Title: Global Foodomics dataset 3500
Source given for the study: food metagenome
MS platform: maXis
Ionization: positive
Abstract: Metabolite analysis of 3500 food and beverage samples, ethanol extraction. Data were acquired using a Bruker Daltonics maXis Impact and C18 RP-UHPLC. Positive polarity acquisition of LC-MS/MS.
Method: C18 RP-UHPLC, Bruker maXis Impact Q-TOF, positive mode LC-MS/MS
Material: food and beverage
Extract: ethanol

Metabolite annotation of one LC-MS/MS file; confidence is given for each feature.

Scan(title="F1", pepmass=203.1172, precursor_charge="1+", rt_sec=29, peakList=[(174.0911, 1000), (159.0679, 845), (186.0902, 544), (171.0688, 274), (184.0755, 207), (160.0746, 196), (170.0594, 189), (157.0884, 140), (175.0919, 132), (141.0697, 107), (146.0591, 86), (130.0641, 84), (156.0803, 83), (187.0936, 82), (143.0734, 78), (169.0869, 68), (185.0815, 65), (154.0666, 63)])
C12H15N2O+; most likely C12H14N2O as [M+H]+. No structure assigned. Estimated probability 0.99.
Peak assignments: 186.0902 C12H12NO+ loss of NH3; 174.0911 C11H12NO+ loss of CH3N; 160.0746 C10H10NO+ loss of C2H5N; 159.0679 C10H9NO+•; 157.0884 C11H11N+•; 156.0803 C11H10N+ loss of CH5NO; 146.0591 C9H8NO+ loss of C3H7N; 141.0697 C11H9+ loss of CH6N2O; 130.0641 C9H8N+ loss of C3H7NO
Candidates for C12H14N2O [M+H]+, with the chance of each: 1-methyl-2,3,4,9-tetrahydro-1H-pyrido[3,4-b]indol-6-ol, CC1NCCc2c1[nH]c1ccc(O)cc21: 0.24; Tetrahydroharmol, CC1NCCc2c1[nH]c1cc(O)ccc21: 0.13; 1,2,3,4,5,6-hexahydroazepino[4,5-b]indol-10-ol, Oc1cccc2[nH]c3c(c12)CCNCC3: 0.03; something else: 0.60

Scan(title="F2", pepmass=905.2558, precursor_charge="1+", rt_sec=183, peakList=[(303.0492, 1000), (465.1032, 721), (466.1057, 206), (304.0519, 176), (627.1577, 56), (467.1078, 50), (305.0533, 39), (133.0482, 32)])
C38H49O25+; most likely C38H48O25 as [M+H]+. No structure assigned. Class: Flavonoids. Estimated probability 0.97.
Peak assignments: 465.1032 C21H21O12+; 303.0492 C15H11O7+

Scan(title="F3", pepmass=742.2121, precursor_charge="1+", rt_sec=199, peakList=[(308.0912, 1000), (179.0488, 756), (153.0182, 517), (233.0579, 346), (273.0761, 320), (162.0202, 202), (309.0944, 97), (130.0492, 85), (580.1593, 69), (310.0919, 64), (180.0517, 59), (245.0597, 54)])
C31H40N3O16S+; most likely C31H39N3O16S as [M+H]+. No structure assigned. Class: Carboxylic acids and derivatives. Estimated probability 0.94.
Peak assignments: 580.1593 C25H30N3O11S+; 310.0919 C14H16NO7+; 153.0182 C7H5O4+; 130.0492 C5H8NO3+
Candidates for C31H39N3O16S [M+H]+, with the chance of each: NC(CCC(=O)NC(CSC(CC(=O)c1c(O)cc(OC2OC(CO)C(O)C(O)C2O)cc1O)c1ccc(O)cc1)C(=O)NCC(=O)O)C(=O)O (in silico): 0.09; NC(CCC(=O)NC(CSC(CC(=O)c1c(O)cc(O)cc1OC1OC(CO)C(O)C(O)C1O)c1ccc(O)cc1)C(=O)NCC(=O)O)C(=O)O (in silico): 0.04; something else: 0.87

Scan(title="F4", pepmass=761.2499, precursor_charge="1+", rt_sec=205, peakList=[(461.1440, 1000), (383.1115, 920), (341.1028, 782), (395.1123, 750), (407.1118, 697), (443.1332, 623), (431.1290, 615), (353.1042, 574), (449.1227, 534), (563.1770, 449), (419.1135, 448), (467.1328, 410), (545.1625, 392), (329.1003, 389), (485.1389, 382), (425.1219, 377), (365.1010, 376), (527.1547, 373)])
C33H45O20+; most likely C33H44O20 as [M+H]+. No structure assigned. Estimated probability 0.93.
Peak assignments: 563.1770 C27H31O13+; 461.1440 C23H25O10+; 443.1332 C23H23O9+; 407.1118 C23H19O7+; 395.1123 C22H19O7+; 383.1115 C21H19O7+; 365.1010 C21H17O6+; 341.1028 C19H17O6+; 329.1003 C18H17O6+

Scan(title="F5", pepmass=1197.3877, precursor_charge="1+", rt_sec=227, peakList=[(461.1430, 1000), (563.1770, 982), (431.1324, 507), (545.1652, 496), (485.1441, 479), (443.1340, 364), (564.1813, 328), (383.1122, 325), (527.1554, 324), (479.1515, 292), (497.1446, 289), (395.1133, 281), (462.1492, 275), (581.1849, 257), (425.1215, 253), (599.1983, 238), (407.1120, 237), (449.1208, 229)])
Composition C54H69O30+; not identified further. Class: Linear 1,3-diarylpropanoids. Estimated probability 0.93.
Peak assignments: 497.1446 C26H25O10+; 485.1441 C25H25O10+; 461.1430 C23H25O10+; 449.1208 C25H21O8+; 443.1340 C23H23O9+; 431.1324 C22H23O9+; 425.1215 C23H21O8+; 407.1120 C23H19O7+; 395.1133 C22H19O7+; 383.1122 C21H19O7+
Candidates for C27H34O15 [2M+H]+, with the chance of each: Phloretin + C-Hex, C-Hex, O=C(CCc1ccc(O)cc1)c1c(O)c(C2OC(CO)C(O)C(O)C2O)c(O)c(C2OC(CO)C(O)C(O)C2O)c1O: 0.30; O=C(CCc1ccc(O)c(C2OC(CO)C(O)C(O)C2O)c1C1OC(CO)C(O)C(O)C1O)c1c(O)cc(O)cc1O: 0.05; O=C(CCc1cccc(O)c1)c1c(O)c(C2OC(CO)C(O)C(O)C2O)c(O)c(C2OC(CO)C(O)C(O)C2O)c1O (in silico): 0.05; O=C(CCc1cc(C2OC(CO)C(O)C(O)C2O)c(O)c(C2OC(CO)C(O)C(O)C2O)c1)c1c(O)cc(O)cc1O: 0.04; something else: 0.56

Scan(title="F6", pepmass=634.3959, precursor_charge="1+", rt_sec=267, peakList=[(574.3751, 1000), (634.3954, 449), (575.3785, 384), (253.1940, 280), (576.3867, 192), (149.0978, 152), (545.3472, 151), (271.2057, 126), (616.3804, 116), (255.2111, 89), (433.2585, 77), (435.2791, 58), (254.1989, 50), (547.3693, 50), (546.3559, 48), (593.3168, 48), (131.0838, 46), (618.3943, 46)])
C35H56NO9+; most likely C35H55NO9 as [M+H]+. No structure assigned. Class: Steroids and steroid derivatives. Estimated probability 0.95.
Peak assignments: 634.3954 C35H56NO9+ precursor; 616.3804 C35H54NO8+ loss of H2O; 576.3867 C33H54NO7+ loss of C2H2O2; 574.3751 C33H52NO7+ loss of C2H4O2; 545.3472 C32H49O7+ loss of C3H7NO2; 433.2585 C25H37O6+; 271.2057 C19H27O+; 255.2111 C19H27+; 253.1940 C19H25+
Candidates for C35H55NO9 [M+H]+, with the chance of each: CC(=O)OC1CC(C)CNC12OC1CC3C4CC=C5CC(OC6OC(CO)C(O)C(O)C6O)CCC5(C)C4CCC3(C)C1C2C (in silico): 0.19; something else: 0.81

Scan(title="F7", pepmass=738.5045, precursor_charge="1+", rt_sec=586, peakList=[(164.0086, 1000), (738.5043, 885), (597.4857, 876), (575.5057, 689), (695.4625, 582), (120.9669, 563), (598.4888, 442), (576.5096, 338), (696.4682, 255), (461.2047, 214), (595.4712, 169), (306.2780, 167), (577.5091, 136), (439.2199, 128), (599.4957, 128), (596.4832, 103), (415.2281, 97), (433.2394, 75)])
C39H74NNaO8P+; most likely C39H74NO8P as [M+Na]+. No structure assigned. Class: Glycerophospholipids. Estimated probability 0.96.
Peak assignments: 738.5043 C39H74NNaO8P+ precursor; 695.4625 C37H69NaO8P+ loss of C2H5N; 575.5057 C37H67O4+; 439.2199 C21H37NaO6P+; 306.2780 C20H36NO+; 164.0086 C2H8NNaO4P+

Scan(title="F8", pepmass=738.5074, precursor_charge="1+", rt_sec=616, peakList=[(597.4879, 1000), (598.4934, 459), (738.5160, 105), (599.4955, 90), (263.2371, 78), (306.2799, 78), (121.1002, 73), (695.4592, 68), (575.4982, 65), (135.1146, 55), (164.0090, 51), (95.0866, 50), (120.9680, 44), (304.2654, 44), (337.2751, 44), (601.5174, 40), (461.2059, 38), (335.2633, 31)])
C41H73NO8P+; most likely C41H72NO8P as [M+H]+. No structure assigned. Class: Glycerophospholipids. Estimated probability 0.98.
Peak assignments: 597.4879 C39H65O4+; 306.2799 C20H36NO+; 263.2371 C18H31O+; 121.1002 C9H13+; 120.9680 C2H2O4P+
